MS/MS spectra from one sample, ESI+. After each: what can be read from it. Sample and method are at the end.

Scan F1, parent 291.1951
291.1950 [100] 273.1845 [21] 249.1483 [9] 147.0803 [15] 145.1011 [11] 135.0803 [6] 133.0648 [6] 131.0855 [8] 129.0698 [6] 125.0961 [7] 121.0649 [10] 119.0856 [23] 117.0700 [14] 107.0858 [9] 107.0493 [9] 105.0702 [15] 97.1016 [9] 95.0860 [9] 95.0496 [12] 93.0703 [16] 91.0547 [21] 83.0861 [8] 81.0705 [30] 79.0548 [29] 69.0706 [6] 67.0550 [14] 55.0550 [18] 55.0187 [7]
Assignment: The ion is C18H27O3+. Collision energy 27.5.
Peak assignments: 55.0187 C3H3O+; 55.0550 C4H7+; 67.0550 C5H7+; 69.0706 C5H9+; 79.0548 C6H7+; 81.0705 C6H9+; 83.0861 C6H11+; 91.0547 C7H7+; 93.0703 C7H9+; 95.0496 C6H7O+; 95.0860 C7H11+; 97.1016 C7H13+; 105.0702 C8H9+; 107.0493 C7H7O+; 107.0858 C8H11+; 117.0700 C9H9+; 119.0856 C9H11+; 121.0649 C8H9O+; 125.0961 C8H13O+; 129.0698 C10H9+; 131.0855 C10H11+; 133.0648 C9H9O+; 135.0803 C9H11O+; 145.1011 C11H13+; 147.0803 C10H11O+; 249.1483 C15H21O3+ (C3H6 lost); 273.1845 C18H25O2+ (H2O lost); 291.1950 precursor

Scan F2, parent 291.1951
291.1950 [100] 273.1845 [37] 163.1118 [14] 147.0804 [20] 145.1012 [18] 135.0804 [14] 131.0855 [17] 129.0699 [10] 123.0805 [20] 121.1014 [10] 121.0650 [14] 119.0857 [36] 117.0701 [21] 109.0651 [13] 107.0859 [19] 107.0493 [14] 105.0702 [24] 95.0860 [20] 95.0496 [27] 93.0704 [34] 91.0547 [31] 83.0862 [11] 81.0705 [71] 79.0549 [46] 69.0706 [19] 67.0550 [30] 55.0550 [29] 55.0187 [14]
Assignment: The ion is C18H27O3+. Collision energy 27.5.
Peak assignments: 55.0187 C3H3O+; 55.0550 C4H7+; 67.0550 C5H7+; 69.0706 C5H9+; 79.0549 C6H7+; 81.0705 C6H9+; 83.0862 C6H11+; 91.0547 C7H7+; 93.0704 C7H9+; 95.0496 C6H7O+; 95.0860 C7H11+; 105.0702 C8H9+; 107.0493 C7H7O+; 107.0859 C8H11+; 109.0651 C7H9O+; 117.0701 C9H9+; 119.0857 C9H11+; 121.0650 C8H9O+; 121.1014 C9H13+; 123.0805 C8H11O+; 129.0699 C10H9+; 131.0855 C10H11+; 135.0804 C9H11O+; 145.1012 C11H13+; 147.0804 C10H11O+; 163.1118 C11H15O+; 273.1845 C18H25O2+ (H2O lost); 291.1950 precursor

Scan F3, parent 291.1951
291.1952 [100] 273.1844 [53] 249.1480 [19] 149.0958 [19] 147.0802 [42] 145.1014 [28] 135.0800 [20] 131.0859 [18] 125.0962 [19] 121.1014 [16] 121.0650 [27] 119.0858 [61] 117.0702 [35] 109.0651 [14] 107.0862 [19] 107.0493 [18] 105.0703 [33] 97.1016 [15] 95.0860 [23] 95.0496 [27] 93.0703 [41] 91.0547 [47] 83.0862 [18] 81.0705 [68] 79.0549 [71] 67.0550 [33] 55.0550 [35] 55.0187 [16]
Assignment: The ion is C18H27O3+. Collision energy 27.5.
Peak assignments: 55.0187 C3H3O+; 55.0550 C4H7+; 67.0550 C5H7+; 79.0549 C6H7+; 81.0705 C6H9+; 83.0862 C6H11+; 91.0547 C7H7+; 93.0703 C7H9+; 95.0496 C6H7O+; 95.0860 C7H11+; 97.1016 C7H13+; 105.0703 C8H9+; 107.0493 C7H7O+; 107.0862 C8H11+; 109.0651 C7H9O+; 117.0702 C9H9+; 119.0858 C9H11+; 121.0650 C8H9O+; 121.1014 C9H13+; 125.0962 C8H13O+; 131.0859 C10H11+; 135.0800 C9H11O+; 145.1014 C11H13+; 147.0802 C10H11O+; 149.0958 C10H13O+; 249.1480 C15H21O3+ (C3H6 lost); 273.1844 C18H25O2+ (H2O lost); 291.1952 precursor

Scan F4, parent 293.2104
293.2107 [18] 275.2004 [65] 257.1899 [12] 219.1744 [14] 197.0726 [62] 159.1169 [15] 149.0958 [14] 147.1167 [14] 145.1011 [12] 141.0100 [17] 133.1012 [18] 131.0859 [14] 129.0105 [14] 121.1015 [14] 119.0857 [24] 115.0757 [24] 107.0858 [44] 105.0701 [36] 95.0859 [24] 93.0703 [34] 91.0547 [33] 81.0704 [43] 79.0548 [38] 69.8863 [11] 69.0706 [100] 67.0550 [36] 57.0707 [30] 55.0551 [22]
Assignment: The ion is C18H29O3+. Collision energy 27.5.
Peak assignments: 55.0551 C4H7+; 57.0707 C4H9+; 67.0550 C5H7+; 69.0706 C5H9+; 79.0548 C6H7+; 81.0704 C6H9+; 91.0547 C7H7+; 93.0703 C7H9+; 95.0859 C7H11+; 105.0701 C8H9+; 107.0858 C8H11+; 115.0757 C6H11O2+; 119.0857 C9H11+; 121.1015 C9H13+; 131.0859 C10H11+; 133.1012 C10H13+; 145.1011 C11H13+; 147.1167 C11H15+; 149.0958 C10H13O+; 159.1169 C12H15+; 219.1744 C15H23O+ (C3H6O2 lost); 257.1899 C18H25O+ (2 H2O lost); 275.2004 C18H27O2+ (H2O lost); 293.2107 precursor

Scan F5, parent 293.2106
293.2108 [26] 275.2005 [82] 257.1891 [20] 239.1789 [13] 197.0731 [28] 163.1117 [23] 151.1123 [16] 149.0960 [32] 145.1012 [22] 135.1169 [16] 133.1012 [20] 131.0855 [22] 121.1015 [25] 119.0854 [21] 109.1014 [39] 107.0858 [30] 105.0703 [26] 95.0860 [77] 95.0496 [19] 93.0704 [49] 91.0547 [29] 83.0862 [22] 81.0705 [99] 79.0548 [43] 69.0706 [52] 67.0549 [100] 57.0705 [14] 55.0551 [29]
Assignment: The ion is C18H29O3+. Likely class: Fatty Acyls. Collision energy 27.5.
Peak assignments: 55.0551 C4H7+; 57.0705 C4H9+; 67.0549 C5H7+; 69.0706 C5H9+; 79.0548 C6H7+; 81.0705 C6H9+; 83.0862 C6H11+; 91.0547 C7H7+; 93.0704 C7H9+; 95.0496 C6H7O+; 95.0860 C7H11+; 105.0703 C8H9+; 107.0858 C8H11+; 109.1014 C8H13+; 119.0854 C9H11+; 121.1015 C9H13+; 131.0855 C10H11+; 133.1012 C10H13+; 135.1169 C10H15+; 145.1012 C11H13+; 149.0960 C10H13O+; 151.1123 C10H15O+; 163.1117 C11H15O+; 239.1789 C18H23+ (3 H2O lost); 257.1891 C18H25O+ (2 H2O lost); 275.2005 C18H27O2+ (H2O lost); 293.2108 precursor

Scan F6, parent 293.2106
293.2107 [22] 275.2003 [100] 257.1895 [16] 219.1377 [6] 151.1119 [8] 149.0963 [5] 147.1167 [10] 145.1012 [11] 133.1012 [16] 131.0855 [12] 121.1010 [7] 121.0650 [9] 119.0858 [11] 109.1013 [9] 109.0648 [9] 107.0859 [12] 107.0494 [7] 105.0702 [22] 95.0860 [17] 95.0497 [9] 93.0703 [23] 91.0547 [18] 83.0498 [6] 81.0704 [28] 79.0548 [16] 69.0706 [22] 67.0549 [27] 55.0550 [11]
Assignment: The ion is C18H29O3+. Collision energy 27.5.
Peak assignments: 55.0550 C4H7+; 67.0549 C5H7+; 69.0706 C5H9+; 79.0548 C6H7+; 81.0704 C6H9+; 83.0498 C5H7O+; 91.0547 C7H7+; 93.0703 C7H9+; 95.0497 C6H7O+; 95.0860 C7H11+; 105.0702 C8H9+; 107.0494 C7H7O+; 107.0859 C8H11+; 109.0648 C7H9O+; 109.1013 C8H13+; 119.0858 C9H11+; 121.0650 C8H9O+; 121.1010 C9H13+; 131.0855 C10H11+; 133.1012 C10H13+; 145.1012 C11H13+; 147.1167 C11H15+; 149.0963 C10H13O+; 151.1119 C10H15O+; 219.1377 C14H19O2+ (C4H10O lost); 257.1895 C18H25O+ (2 H2O lost); 275.2003 C18H27O2+ (H2O lost); 293.2107 precursor
Structure candidates for C18H28O3 [M+H]+, most likely first: FA 18:4+1O, CCC=CCC1C(=O)C=CC1CCCCCCCC(=O)O: 25%; 10-OPDA, CCC=CCC1C=CC(=O)C1CCCCCCCC(=O)O: 9%; something else: 66%

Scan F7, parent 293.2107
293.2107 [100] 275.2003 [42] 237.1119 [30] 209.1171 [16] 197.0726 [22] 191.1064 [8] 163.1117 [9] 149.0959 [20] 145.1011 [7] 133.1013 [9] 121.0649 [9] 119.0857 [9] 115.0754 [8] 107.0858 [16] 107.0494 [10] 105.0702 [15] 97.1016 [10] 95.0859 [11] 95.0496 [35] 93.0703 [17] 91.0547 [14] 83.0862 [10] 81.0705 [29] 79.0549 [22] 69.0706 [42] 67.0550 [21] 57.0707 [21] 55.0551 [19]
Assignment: The ion is C18H29O3+. Collision energy 27.5.
Peak assignments: 55.0551 C4H7+; 57.0707 C4H9+; 67.0550 C5H7+; 69.0706 C5H9+; 79.0549 C6H7+; 81.0705 C6H9+; 83.0862 C6H11+; 91.0547 C7H7+; 93.0703 C7H9+; 95.0496 C6H7O+; 95.0859 C7H11+; 97.1016 C7H13+; 105.0702 C8H9+; 107.0494 C7H7O+; 107.0858 C8H11+; 115.0754 C6H11O2+; 119.0857 C9H11+; 121.0649 C8H9O+; 133.1013 C10H13+; 145.1011 C11H13+; 149.0959 C10H13O+; 163.1117 C11H15O+; 191.1064 C12H15O2+; 209.1171 C12H17O3+ (C6H12 lost); 275.2003 C18H27O2+ (H2O lost); 293.2107 precursor

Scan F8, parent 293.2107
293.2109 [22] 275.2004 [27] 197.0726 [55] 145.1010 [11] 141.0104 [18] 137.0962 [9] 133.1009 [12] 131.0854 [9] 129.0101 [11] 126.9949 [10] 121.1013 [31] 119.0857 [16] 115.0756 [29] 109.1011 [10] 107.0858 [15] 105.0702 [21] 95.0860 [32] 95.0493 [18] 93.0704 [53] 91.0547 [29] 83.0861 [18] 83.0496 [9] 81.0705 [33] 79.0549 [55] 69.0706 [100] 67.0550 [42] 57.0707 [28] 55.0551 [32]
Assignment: The ion is C18H29O3+. Collision energy 27.5.
Peak assignments: 55.0551 C4H7+; 57.0707 C4H9+; 67.0550 C5H7+; 69.0706 C5H9+; 79.0549 C6H7+; 81.0705 C6H9+; 83.0496 C5H7O+; 83.0861 C6H11+; 91.0547 C7H7+; 93.0704 C7H9+; 95.0493 C6H7O+; 95.0860 C7H11+; 105.0702 C8H9+; 107.0858 C8H11+; 109.1011 C8H13+; 115.0756 C6H11O2+; 119.0857 C9H11+; 121.1013 C9H13+; 131.0854 C10H11+; 133.1009 C10H13+; 137.0962 C9H13O+; 145.1010 C11H13+; 275.2004 C18H27O2+ (H2O lost); 293.2109 precursor

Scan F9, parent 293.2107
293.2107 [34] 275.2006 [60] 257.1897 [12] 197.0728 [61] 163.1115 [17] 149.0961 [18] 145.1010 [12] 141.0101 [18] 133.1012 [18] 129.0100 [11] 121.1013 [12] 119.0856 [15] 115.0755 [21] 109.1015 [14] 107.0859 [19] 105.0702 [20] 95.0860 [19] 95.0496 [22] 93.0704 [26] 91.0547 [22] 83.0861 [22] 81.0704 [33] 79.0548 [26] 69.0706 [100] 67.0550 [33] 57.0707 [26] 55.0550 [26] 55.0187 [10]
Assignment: The ion is C18H29O3+. Collision energy 27.5.
Peak assignments: 55.0187 C3H3O+; 55.0550 C4H7+; 57.0707 C4H9+; 67.0550 C5H7+; 69.0706 C5H9+; 79.0548 C6H7+; 81.0704 C6H9+; 83.0861 C6H11+; 91.0547 C7H7+; 93.0704 C7H9+; 95.0496 C6H7O+; 95.0860 C7H11+; 105.0702 C8H9+; 107.0859 C8H11+; 109.1015 C8H13+; 115.0755 C6H11O2+; 119.0856 C9H11+; 121.1013 C9H13+; 133.1012 C10H13+; 145.1010 C11H13+; 149.0961 C10H13O+; 163.1115 C11H15O+; 257.1897 C18H25O+ (2 H2O lost); 275.2006 C18H27O2+ (H2O lost); 293.2107 precursor
Structure candidates for C18H28O3 [M+H]+, most likely first: FA 18:4+1O, CCC=CCC1C(=O)C=CC1CCCCCCCC(=O)O: 7%; something else: 93%

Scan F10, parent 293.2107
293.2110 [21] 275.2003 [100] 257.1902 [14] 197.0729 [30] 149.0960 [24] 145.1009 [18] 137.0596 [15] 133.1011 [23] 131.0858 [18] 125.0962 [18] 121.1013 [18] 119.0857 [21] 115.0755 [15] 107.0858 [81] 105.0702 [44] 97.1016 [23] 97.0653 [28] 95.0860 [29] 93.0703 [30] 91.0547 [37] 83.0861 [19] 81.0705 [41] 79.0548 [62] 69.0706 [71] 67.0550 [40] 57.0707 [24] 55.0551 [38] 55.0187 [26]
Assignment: The ion is C18H29O3+. Collision energy 27.5.
Peak assignments: 55.0187 C3H3O+; 55.0551 C4H7+; 57.0707 C4H9+; 67.0550 C5H7+; 69.0706 C5H9+; 79.0548 C6H7+; 81.0705 C6H9+; 83.0861 C6H11+; 91.0547 C7H7+; 93.0703 C7H9+; 95.0860 C7H11+; 97.0653 C6H9O+; 97.1016 C7H13+; 105.0702 C8H9+; 107.0858 C8H11+; 115.0755 C6H11O2+; 119.0857 C9H11+; 121.1013 C9H13+; 125.0962 C8H13O+; 131.0858 C10H11+; 133.1011 C10H13+; 137.0596 C8H9O2+; 145.1009 C11H13+; 149.0960 C10H13O+; 257.1902 C18H25O+ (2 H2O lost); 275.2003 C18H27O2+ (H2O lost); 293.2110 precursor

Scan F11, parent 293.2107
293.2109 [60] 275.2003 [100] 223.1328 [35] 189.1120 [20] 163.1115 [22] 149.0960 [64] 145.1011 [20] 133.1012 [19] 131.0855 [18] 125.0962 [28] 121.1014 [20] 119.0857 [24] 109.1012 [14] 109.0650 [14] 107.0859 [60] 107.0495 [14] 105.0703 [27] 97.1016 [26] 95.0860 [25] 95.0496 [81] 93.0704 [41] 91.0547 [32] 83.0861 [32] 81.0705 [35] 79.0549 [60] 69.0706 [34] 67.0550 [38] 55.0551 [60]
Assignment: The ion is C18H29O3+. Collision energy 27.5.
Peak assignments: 55.0551 C4H7+; 67.0550 C5H7+; 69.0706 C5H9+; 79.0549 C6H7+; 81.0705 C6H9+; 83.0861 C6H11+; 91.0547 C7H7+; 93.0704 C7H9+; 95.0496 C6H7O+; 95.0860 C7H11+; 97.1016 C7H13+; 105.0703 C8H9+; 107.0495 C7H7O+; 107.0859 C8H11+; 109.0650 C7H9O+; 109.1012 C8H13+; 119.0857 C9H11+; 121.1014 C9H13+; 125.0962 C8H13O+; 131.0855 C10H11+; 133.1012 C10H13+; 145.1011 C11H13+; 149.0960 C10H13O+; 163.1115 C11H15O+; 223.1328 C13H19O3+ (C5H10 lost); 275.2003 C18H27O2+ (H2O lost); 293.2109 precursor

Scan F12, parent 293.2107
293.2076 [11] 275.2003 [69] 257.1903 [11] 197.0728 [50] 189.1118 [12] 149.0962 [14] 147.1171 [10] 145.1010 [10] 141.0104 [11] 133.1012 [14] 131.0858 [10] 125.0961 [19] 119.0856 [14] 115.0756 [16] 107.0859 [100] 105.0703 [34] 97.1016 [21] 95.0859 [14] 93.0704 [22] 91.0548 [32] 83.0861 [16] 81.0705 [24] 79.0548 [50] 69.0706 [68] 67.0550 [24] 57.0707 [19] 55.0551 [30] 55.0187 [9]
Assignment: The ion is C18H29O3+. Likely class: Fatty Acyls. Collision energy 27.5.
Peak assignments: 55.0187 C3H3O+; 55.0551 C4H7+; 57.0707 C4H9+; 67.0550 C5H7+; 69.0706 C5H9+; 79.0548 C6H7+; 81.0705 C6H9+; 83.0861 C6H11+; 91.0548 C7H7+; 93.0704 C7H9+; 95.0859 C7H11+; 97.1016 C7H13+; 105.0703 C8H9+; 107.0859 C8H11+; 115.0756 C6H11O2+; 119.0856 C9H11+; 125.0961 C8H13O+; 131.0858 C10H11+; 133.1012 C10H13+; 145.1010 C11H13+; 147.1171 C11H15+; 149.0962 C10H13O+; 257.1903 C18H25O+ (2 H2O lost); 275.2003 C18H27O2+ (H2O lost)

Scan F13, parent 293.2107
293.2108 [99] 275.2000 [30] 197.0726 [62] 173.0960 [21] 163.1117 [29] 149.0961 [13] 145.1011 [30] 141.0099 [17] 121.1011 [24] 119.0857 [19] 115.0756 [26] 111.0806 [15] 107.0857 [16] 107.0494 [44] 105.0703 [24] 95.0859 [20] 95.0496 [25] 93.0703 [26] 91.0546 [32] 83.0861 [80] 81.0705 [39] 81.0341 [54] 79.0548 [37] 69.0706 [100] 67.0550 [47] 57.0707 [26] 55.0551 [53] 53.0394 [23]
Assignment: The ion is C18H29O3+. Collision energy 27.5.
Peak assignments: 53.0394 C4H5+; 55.0551 C4H7+; 57.0707 C4H9+; 67.0550 C5H7+; 69.0706 C5H9+; 79.0548 C6H7+; 81.0341 C5H5O+; 81.0705 C6H9+; 83.0861 C6H11+; 91.0546 C7H7+; 93.0703 C7H9+; 95.0496 C6H7O+; 95.0859 C7H11+; 105.0703 C8H9+; 107.0494 C7H7O+; 107.0857 C8H11+; 111.0806 C7H11O+; 115.0756 C6H11O2+; 119.0857 C9H11+; 121.1011 C9H13+; 145.1011 C11H13+; 149.0961 C10H13O+; 163.1117 C11H15O+; 275.2000 C18H27O2+ (H2O lost); 293.2108 precursor

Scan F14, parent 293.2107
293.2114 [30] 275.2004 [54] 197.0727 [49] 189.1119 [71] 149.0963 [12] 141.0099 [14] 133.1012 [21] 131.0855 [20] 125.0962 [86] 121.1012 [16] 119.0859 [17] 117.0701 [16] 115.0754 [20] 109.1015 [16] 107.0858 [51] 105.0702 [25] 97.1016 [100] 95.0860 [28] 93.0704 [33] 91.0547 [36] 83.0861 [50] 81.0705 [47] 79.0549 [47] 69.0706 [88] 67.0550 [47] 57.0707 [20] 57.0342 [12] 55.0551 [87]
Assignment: The ion is C18H29O3+. Likely class: Fatty Acyls. Collision energy 27.5.
Peak assignments: 55.0551 C4H7+; 57.0342 C3H5O+; 57.0707 C4H9+; 67.0550 C5H7+; 69.0706 C5H9+; 79.0549 C6H7+; 81.0705 C6H9+; 83.0861 C6H11+; 91.0547 C7H7+; 93.0704 C7H9+; 95.0860 C7H11+; 97.1016 C7H13+; 105.0702 C8H9+; 107.0858 C8H11+; 109.1015 C8H13+; 115.0754 C6H11O2+; 117.0701 C9H9+; 119.0859 C9H11+; 121.1012 C9H13+; 125.0962 C8H13O+; 131.0855 C10H11+; 133.1012 C10H13+; 149.0963 C10H13O+; 275.2004 C18H27O2+ (H2O lost); 293.2114 precursor

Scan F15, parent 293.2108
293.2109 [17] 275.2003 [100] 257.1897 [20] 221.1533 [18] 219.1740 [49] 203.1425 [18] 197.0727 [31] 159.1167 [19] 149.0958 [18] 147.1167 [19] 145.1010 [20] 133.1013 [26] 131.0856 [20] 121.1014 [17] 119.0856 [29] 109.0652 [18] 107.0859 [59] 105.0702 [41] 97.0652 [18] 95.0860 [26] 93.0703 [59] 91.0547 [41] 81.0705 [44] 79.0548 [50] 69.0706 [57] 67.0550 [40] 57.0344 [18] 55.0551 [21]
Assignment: The ion is C18H29O3+. Collision energy 27.5.
Peak assignments: 55.0551 C4H7+; 57.0344 C3H5O+; 67.0550 C5H7+; 69.0706 C5H9+; 79.0548 C6H7+; 81.0705 C6H9+; 91.0547 C7H7+; 93.0703 C7H9+; 95.0860 C7H11+; 97.0652 C6H9O+; 105.0702 C8H9+; 107.0859 C8H11+; 109.0652 C7H9O+; 119.0856 C9H11+; 121.1014 C9H13+; 131.0856 C10H11+; 133.1013 C10H13+; 145.1010 C11H13+; 147.1167 C11H15+; 149.0958 C10H13O+; 159.1167 C12H15+; 203.1425 C14H19O+ (C4H10O2 lost); 219.1740 C15H23O+ (C3H6O2 lost); 221.1533 C14H21O2+ (C4H8O lost); 257.1897 C18H25O+ (2 H2O lost); 275.2003 C18H27O2+ (H2O lost); 293.2109 precursor

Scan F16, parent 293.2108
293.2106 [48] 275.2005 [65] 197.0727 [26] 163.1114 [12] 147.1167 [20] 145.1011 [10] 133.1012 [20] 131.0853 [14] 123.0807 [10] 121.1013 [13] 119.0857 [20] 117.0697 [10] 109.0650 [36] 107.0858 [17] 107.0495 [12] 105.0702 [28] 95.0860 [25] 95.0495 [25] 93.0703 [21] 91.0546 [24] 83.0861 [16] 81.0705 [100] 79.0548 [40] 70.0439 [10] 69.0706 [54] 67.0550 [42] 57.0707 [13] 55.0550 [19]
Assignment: The ion is C18H29O3+. Likely class: Fatty Acyls. Collision energy 27.5.
Peak assignments: 55.0550 C4H7+; 57.0707 C4H9+; 67.0550 C5H7+; 69.0706 C5H9+; 79.0548 C6H7+; 81.0705 C6H9+; 83.0861 C6H11+; 91.0546 C7H7+; 93.0703 C7H9+; 95.0495 C6H7O+; 95.0860 C7H11+; 105.0702 C8H9+; 107.0495 C7H7O+; 107.0858 C8H11+; 109.0650 C7H9O+; 117.0697 C9H9+; 119.0857 C9H11+; 121.1013 C9H13+; 123.0807 C8H11O+; 131.0853 C10H11+; 133.1012 C10H13+; 145.1011 C11H13+; 147.1167 C11H15+; 163.1114 C11H15O+; 275.2005 C18H27O2+ (H2O lost); 293.2106 precursor

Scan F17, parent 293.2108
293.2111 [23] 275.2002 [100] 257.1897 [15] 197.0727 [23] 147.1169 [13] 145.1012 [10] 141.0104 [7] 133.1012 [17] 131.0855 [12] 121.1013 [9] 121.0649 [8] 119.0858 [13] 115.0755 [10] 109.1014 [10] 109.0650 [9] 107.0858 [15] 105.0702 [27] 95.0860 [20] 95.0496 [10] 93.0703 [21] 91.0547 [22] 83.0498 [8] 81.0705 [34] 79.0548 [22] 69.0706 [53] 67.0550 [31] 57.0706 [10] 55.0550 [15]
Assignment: Likely formula C18H28O3 ([M+H]+, ion C18H29O3+). Likely class: Fatty Acyls. Collision energy 27.5.
Peak assignments: 55.0550 C4H7+; 57.0706 C4H9+; 67.0550 C5H7+; 69.0706 C5H9+; 79.0548 C6H7+; 81.0705 C6H9+; 83.0498 C5H7O+; 91.0547 C7H7+; 93.0703 C7H9+; 95.0496 C6H7O+; 95.0860 C7H11+; 105.0702 C8H9+; 107.0858 C8H11+; 109.0650 C7H9O+; 109.1014 C8H13+; 115.0755 C6H11O2+; 119.0858 C9H11+; 121.0649 C8H9O+; 121.1013 C9H13+; 131.0855 C10H11+; 133.1012 C10H13+; 145.1012 C11H13+; 147.1169 C11H15+; 257.1897 C18H25O+ (2 H2O lost); 275.2002 C18H27O2+ (H2O lost); 293.2111 precursor

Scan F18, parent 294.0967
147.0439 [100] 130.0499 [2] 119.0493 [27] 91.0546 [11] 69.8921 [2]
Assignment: The ion is C14H16NO6+. Likely class: Cinnamic acids and derivatives. Collision energy 27.5.
Peak assignments: 91.0546 C7H7+; 119.0493 C8H7O+; 147.0439 C9H7O2+

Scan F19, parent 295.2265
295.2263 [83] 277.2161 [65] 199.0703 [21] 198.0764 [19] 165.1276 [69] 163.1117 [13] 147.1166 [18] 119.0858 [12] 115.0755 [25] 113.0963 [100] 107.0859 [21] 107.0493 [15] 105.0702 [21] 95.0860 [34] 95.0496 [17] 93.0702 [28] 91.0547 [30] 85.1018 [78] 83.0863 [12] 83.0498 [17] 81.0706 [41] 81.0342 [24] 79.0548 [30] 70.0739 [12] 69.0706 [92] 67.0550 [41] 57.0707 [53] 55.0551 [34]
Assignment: The ion is C18H31O3+. Collision energy 27.5.
Peak assignments: 55.0551 C4H7+; 57.0707 C4H9+; 67.0550 C5H7+; 69.0706 C5H9+; 79.0548 C6H7+; 81.0342 C5H5O+; 81.0706 C6H9+; 83.0498 C5H7O+; 83.0863 C6H11+; 85.1018 C6H13+; 91.0547 C7H7+; 93.0702 C7H9+; 95.0496 C6H7O+; 95.0860 C7H11+; 105.0702 C8H9+; 107.0493 C7H7O+; 107.0859 C8H11+; 113.0963 C7H13O+; 115.0755 C6H11O2+; 119.0858 C9H11+; 147.1166 C11H15+; 163.1117 C11H15O+; 165.1276 C11H17O+; 277.2161 C18H29O2+ (H2O lost); 295.2263 precursor
Structure candidates for C18H30O3 [M+H]+, most likely first: 8-(5-hexylfuran-2-yl)octanoic acid, CCCCCCc1ccc(CCCCCCCC(=O)O)o1: 23%; something else: 77%

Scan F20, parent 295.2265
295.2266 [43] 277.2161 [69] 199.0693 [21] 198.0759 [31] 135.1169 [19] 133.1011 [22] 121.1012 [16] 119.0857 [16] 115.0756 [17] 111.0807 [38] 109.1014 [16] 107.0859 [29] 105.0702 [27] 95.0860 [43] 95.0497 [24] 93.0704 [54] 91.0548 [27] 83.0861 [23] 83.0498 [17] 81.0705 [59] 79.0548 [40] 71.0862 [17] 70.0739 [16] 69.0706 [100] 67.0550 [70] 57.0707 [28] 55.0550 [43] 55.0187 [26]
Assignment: The ion is C18H31O3+. Collision energy 27.5.
Peak assignments: 55.0187 C3H3O+; 55.0550 C4H7+; 57.0707 C4H9+; 67.0550 C5H7+; 69.0706 C5H9+; 71.0862 C5H11+; 79.0548 C6H7+; 81.0705 C6H9+; 83.0498 C5H7O+; 83.0861 C6H11+; 91.0548 C7H7+; 93.0704 C7H9+; 95.0497 C6H7O+; 95.0860 C7H11+; 105.0702 C8H9+; 107.0859 C8H11+; 109.1014 C8H13+; 111.0807 C7H11O+; 115.0756 C6H11O2+; 119.0857 C9H11+; 121.1012 C9H13+; 133.1011 C10H13+; 135.1169 C10H15+; 277.2161 C18H29O2+ (H2O lost); 295.2266 precursor

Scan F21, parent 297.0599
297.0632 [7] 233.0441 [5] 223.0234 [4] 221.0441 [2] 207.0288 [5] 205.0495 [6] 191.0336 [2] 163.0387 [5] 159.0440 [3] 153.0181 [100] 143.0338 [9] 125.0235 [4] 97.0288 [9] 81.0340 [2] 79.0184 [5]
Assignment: The ion is C13H13O8+. Collision energy 27.5.
Peak assignments: 79.0184 C5H3O+; 97.0288 C5H5O2+; 125.0235 C6H5O3+; 143.0338 C6H7O4+; 153.0181 C7H5O4+; 163.0387 C9H7O3+; 205.0495 C11H9O4+ (C2H4O4 lost); 207.0288 C10H7O5+ (C3H6O3 lost); 223.0234 C10H7O6+ (C3H6O2 lost); 233.0441 C12H9O5+ (CH2O2 + H2O lost); 297.0632 precursor

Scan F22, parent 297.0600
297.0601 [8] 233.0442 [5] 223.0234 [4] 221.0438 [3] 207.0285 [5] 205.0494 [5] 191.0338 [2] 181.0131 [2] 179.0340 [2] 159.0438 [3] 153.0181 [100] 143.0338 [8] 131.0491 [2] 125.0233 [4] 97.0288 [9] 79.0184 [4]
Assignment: The ion is C13H13O8+. Collision energy 27.5.
Peak assignments: 79.0184 C5H3O+; 97.0288 C5H5O2+; 125.0233 C6H5O3+; 143.0338 C6H7O4+; 153.0181 C7H5O4+; 205.0494 C11H9O4+ (C2H4O4 lost); 207.0285 C10H7O5+ (C3H6O3 lost); 223.0234 C10H7O6+ (C3H6O2 lost); 233.0442 C12H9O5+ (CH2O2 + H2O lost); 297.0601 precursor
